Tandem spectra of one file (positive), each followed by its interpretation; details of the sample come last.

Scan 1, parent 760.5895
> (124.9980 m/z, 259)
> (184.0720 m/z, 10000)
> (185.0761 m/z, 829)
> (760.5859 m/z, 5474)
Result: Ion C42H83NO8P+, likely [M+H]+ of C42H82NO8P; structure open. Likely class: Glycerophospholipids. Eluted at 4.7 min.

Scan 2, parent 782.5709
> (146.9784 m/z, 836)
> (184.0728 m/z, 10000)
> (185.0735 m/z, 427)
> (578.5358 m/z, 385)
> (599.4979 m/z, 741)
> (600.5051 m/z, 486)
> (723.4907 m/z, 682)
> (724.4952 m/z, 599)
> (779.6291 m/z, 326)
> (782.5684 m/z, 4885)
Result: The ion is C42H82NNaO8P+. Likely class: Glycerophospholipids. Eluted at 4.8 min.

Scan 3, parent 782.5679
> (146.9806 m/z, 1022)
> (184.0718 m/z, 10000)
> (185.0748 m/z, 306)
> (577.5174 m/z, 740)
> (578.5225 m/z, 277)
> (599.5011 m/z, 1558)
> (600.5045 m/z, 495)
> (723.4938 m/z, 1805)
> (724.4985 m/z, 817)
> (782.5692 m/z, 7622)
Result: The ion is C42H82NNaO8P+. Likely class: Glycerophospholipids. Eluted at 5.4 min.

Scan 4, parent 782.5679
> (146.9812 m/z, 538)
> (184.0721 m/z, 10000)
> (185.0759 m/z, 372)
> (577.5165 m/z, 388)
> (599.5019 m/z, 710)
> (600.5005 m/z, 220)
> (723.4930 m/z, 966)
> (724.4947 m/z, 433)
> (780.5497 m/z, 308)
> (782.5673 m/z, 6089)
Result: Fragment formulas: 723.4930 C39H73NaO8P+, 146.9812 C2H5NaO4P+. The ion is C42H82NNaO8P+. Likely class: Glycerophospholipids. Eluted at 5.8 min.

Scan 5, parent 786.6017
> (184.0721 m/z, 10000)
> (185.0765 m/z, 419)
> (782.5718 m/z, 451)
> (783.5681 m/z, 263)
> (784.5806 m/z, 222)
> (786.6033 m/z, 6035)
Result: Fragments are those of a phosphatidylcholine. Mass fits PC 36:2, C44H84NO8P, as [M+H]+. Only the total of carbons and double bonds is known. Eluted at 5.2 min.

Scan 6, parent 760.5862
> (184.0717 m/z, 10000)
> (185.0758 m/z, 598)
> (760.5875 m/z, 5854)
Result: Ion C42H83NO8P+, likely [M+H]+ of C42H82NO8P; structure open. Likely class: Glycerophospholipids. Eluted at 4.8 min.

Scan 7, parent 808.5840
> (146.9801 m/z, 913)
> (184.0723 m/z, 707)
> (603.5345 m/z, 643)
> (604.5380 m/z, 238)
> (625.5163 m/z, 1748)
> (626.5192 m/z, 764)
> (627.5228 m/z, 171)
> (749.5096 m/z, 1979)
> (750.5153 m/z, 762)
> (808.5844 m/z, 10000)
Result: Main product ions: 749.5096 C41H75NaO8P+, 146.9801 C2H5NaO4P+. The ion is C44H84NNaO8P+. Likely class: Glycerophospholipids. Eluted at 5.4 min.

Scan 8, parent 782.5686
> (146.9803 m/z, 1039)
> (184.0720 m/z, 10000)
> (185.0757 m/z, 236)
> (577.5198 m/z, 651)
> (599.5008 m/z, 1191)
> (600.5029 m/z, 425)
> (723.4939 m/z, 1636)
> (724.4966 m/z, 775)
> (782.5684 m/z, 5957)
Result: The ion is C42H82NNaO8P+. Likely class: Glycerophospholipids. Eluted at 5.5 min.

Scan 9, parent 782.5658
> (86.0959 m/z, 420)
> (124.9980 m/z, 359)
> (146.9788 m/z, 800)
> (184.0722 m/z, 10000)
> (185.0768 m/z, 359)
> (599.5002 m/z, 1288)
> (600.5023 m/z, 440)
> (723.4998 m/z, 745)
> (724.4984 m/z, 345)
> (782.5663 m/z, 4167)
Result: The ion is C42H82NNaO8P+. Likely class: Glycerophospholipids. Eluted at 4.8 min.

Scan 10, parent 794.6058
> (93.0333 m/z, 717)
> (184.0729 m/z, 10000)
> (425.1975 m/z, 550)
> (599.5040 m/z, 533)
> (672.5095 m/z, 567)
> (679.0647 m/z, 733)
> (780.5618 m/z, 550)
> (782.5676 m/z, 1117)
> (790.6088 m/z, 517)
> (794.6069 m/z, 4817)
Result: Assigned ions: 599.5040 C39H67O4+, 93.0333 C6H5O+. Lipid: PC O-38:5 (C46H84NO7P, [M+H]+). Sum composition; the individual chains are not resolved. Eluted at 5.4 min.

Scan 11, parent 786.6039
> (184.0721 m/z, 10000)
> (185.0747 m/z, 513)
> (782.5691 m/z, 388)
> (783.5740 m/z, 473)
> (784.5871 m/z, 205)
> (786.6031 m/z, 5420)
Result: Lipid: PC 36:2 (C44H84NO8P, [M+H]+). Sum composition; the individual chains are not resolved. Eluted at 5.2 min.

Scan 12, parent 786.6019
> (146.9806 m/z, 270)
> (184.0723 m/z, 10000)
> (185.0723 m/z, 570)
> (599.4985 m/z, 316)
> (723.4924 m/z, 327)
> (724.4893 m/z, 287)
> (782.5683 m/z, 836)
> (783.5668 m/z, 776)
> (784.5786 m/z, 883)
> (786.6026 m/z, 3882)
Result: The ion is C44H85NO8P+. Likely class: Glycerophospholipids. Eluted at 4.8 min.

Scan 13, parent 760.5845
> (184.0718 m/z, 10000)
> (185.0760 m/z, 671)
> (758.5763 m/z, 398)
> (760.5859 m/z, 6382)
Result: Level 3: PC 34:1 | C42H82NO8P | [M+H]+. Only the total of carbons and double bonds is known. Eluted at 4.8 min.

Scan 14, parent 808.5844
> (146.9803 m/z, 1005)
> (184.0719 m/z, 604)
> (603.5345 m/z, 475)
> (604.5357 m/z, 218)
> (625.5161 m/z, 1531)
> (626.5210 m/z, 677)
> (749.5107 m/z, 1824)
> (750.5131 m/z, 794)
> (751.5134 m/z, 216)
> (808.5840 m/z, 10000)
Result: Assigned ions: 749.5107 C41H75NaO8P+, 146.9803 C2H5NaO4P+. The ion is C44H84NNaO8P+. Likely class: Glycerophospholipids. Eluted at 5.5 min.

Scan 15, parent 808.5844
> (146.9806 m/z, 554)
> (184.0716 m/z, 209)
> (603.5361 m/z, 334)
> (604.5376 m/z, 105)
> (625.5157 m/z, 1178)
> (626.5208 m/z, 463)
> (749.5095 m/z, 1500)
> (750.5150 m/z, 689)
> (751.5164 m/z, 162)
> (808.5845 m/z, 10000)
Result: Main product ions: 749.5095 C41H75NaO8P+, 603.5361 C39H71O4+, 146.9806 C2H5NaO4P+. The ion is C44H84NNaO8P+. Likely class: Glycerophospholipids. Eluted at 5.8 min.

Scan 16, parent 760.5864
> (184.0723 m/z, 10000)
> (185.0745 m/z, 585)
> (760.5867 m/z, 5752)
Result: Ion C42H83NO8P+, likely [M+H]+ of C42H82NO8P; structure open. Likely class: Glycerophospholipids. Eluted at 4.8 min.

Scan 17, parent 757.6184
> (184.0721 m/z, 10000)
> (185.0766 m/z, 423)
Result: Ion C43H86N2O6P+, likely [M+H]+ of C43H85N2O6P; structure open. Likely class: Sphingolipids. Eluted at 5.1 min.

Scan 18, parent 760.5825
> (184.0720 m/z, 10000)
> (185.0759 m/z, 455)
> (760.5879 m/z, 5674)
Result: Ion C42H83NO8P+, likely [M+H]+ of C42H82NO8P; structure open. Likely class: Glycerophospholipids. Eluted at 5.9 min.

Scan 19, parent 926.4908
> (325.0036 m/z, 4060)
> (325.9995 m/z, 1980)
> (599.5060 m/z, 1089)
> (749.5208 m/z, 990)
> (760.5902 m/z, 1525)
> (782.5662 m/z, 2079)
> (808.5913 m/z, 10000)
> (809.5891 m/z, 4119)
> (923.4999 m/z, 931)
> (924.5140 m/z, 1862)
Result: Not annotated. Eluted at 5.9 min.

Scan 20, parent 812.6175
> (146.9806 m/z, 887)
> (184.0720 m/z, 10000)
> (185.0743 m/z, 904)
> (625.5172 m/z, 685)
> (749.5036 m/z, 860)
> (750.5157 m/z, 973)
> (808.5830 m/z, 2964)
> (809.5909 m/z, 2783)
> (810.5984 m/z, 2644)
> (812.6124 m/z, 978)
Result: Ion C46H87NO8P+, likely [M+H]+ of C46H86NO8P; structure open. Likely class: Glycerophospholipids. Eluted at 5.6 min.

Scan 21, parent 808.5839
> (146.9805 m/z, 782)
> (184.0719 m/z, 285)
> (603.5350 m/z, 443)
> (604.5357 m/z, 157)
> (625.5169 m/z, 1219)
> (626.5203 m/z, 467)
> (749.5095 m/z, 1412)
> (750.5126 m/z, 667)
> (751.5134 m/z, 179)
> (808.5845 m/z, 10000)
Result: The ion is C44H84NNaO8P+. Likely class: Glycerophospholipids. Eluted at 5.8 min.

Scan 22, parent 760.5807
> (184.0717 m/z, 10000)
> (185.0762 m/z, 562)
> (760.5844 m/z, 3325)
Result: Ion C42H83NO8P+, likely [M+H]+ of C42H82NO8P; structure open. Likely class: Glycerophospholipids. Eluted at 5.9 min.

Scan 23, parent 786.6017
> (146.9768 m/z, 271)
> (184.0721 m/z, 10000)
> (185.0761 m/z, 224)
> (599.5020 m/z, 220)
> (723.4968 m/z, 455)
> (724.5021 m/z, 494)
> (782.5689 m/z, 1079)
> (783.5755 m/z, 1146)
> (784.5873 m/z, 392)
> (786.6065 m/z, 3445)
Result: The ion is C44H85NO8P+. Likely class: Glycerophospholipids. Eluted at 4.8 min.

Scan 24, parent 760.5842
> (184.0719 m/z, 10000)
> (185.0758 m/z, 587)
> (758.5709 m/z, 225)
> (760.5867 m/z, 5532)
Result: Ion C42H83NO8P+, likely [M+H]+ of C42H82NO8P; structure open. Likely class: Glycerophospholipids. Eluted at 5.4 min.

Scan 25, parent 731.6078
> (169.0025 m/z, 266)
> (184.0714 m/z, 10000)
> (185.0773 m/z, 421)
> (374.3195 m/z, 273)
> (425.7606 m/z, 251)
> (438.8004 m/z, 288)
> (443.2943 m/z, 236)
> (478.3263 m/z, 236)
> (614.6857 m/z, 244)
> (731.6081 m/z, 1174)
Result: [M+H]+ of SM 36:1;O2, C41H83N2O6P (rule-based lipid annotation). Eluted at 5.2 min.

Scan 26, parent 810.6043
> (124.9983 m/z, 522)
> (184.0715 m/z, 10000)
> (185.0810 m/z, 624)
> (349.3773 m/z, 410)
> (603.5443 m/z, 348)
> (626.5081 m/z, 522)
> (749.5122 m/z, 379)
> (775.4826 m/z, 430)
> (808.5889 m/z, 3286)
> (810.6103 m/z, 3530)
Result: Assigned ions: 185.0810 C9H13O4+, 184.0715 C5H15NO4P+, 124.9983 C2H6O4P+. Fragments are those of a phosphatidylcholine. Mass fits PC 38:4, C46H84NO8P, as [M+H]+. Eluted at 4.8 min.

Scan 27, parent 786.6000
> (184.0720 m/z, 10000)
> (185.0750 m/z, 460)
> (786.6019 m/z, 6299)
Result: The ion is C44H85NO8P+. Likely class: Glycerophospholipids. Eluted at 5.7 min.

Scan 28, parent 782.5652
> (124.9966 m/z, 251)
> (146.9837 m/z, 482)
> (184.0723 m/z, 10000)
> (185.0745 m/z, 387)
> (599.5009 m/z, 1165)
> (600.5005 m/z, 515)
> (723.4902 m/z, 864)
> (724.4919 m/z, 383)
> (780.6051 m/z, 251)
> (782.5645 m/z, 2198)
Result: The ion is C42H82NNaO8P+. Likely class: Glycerophospholipids. Eluted at 4.9 min.

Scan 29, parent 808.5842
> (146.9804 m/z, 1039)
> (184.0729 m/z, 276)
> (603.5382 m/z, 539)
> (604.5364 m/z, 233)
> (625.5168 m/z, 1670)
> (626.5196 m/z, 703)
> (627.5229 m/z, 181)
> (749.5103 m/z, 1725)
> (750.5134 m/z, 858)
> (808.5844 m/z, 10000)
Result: Fragments: 749.5103 C41H75NaO8P+, 146.9804 C2H5NaO4P+. The ion is C44H84NNaO8P+. Likely class: Glycerophospholipids. Eluted at 5.8 min.

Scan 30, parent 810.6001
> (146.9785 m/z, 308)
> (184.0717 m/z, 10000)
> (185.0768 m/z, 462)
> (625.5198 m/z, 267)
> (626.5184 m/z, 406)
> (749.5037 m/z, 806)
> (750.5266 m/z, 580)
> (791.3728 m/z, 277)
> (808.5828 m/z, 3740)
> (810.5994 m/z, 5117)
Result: Ion C46H85NO8P+, likely [M+H]+ of C46H84NO8P; structure open. Likely class: Glycerophospholipids. Eluted at 5.0 min.

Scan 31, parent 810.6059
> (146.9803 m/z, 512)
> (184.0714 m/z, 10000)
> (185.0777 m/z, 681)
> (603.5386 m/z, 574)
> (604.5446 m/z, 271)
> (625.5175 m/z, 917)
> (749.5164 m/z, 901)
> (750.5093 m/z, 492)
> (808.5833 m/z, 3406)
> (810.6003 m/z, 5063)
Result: Ion C46H85NO8P+, likely [M+H]+ of C46H84NO8P; structure open. Likely class: Glycerophospholipids. Eluted at 5.0 min.

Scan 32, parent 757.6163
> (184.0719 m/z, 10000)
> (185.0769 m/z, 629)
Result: Ion C43H86N2O6P+, likely [M+H]+ of C43H85N2O6P; structure open. Likely class: Sphingolipids. Eluted at 5.0 min.

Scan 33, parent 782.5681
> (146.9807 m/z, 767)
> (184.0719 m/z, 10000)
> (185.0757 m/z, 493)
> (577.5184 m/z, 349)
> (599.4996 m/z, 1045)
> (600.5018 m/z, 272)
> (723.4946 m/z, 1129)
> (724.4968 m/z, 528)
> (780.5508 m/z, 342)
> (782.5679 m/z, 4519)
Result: The ion is C42H82NNaO8P+. Likely class: Glycerophospholipids. Eluted at 5.8 min.

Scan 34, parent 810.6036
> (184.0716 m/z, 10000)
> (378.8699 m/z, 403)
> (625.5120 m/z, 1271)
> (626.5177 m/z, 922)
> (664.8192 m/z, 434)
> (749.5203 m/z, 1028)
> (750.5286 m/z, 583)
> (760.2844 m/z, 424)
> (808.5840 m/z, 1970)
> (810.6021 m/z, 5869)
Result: [M+H]+ of PC 38:4, C46H84NO8P (rule-based lipid annotation). Eluted at 4.9 min.

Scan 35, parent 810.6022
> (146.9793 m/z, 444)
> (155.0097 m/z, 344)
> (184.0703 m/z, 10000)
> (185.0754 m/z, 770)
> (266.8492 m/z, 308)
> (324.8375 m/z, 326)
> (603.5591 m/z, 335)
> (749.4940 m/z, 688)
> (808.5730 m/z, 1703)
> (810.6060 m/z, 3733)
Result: The ion is C46H85NO8P+. Likely class: Glycerophospholipids. Eluted at 4.8 min.

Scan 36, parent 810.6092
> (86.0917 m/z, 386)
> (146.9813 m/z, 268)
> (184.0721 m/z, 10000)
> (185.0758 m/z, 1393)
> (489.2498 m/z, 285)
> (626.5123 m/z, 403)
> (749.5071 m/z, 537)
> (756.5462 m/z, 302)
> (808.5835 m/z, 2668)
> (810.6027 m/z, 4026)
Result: Ion C46H85NO8P+, likely [M+H]+ of C46H84NO8P; structure open. Likely class: Glycerophospholipids. Eluted at 4.9 min.

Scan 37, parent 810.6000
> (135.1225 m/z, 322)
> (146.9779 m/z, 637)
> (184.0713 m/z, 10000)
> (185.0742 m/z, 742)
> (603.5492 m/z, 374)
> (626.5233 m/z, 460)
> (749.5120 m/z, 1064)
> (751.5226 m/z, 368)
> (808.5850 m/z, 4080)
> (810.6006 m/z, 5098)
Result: Ion C46H85NO8P+, likely [M+H]+ of C46H84NO8P; structure open. Likely class: Glycerophospholipids. Eluted at 5.0 min.

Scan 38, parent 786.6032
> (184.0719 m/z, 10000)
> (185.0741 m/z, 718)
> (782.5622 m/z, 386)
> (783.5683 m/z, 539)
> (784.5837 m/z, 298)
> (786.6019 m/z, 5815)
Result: phosphatidylcholine; PC 36:2; C44H84NO8P; [M+H]+. Eluted at 5.2 min.

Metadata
Sample origin: Homo sapiens
Instrument: maXis
Dataset: DrugMetabolism
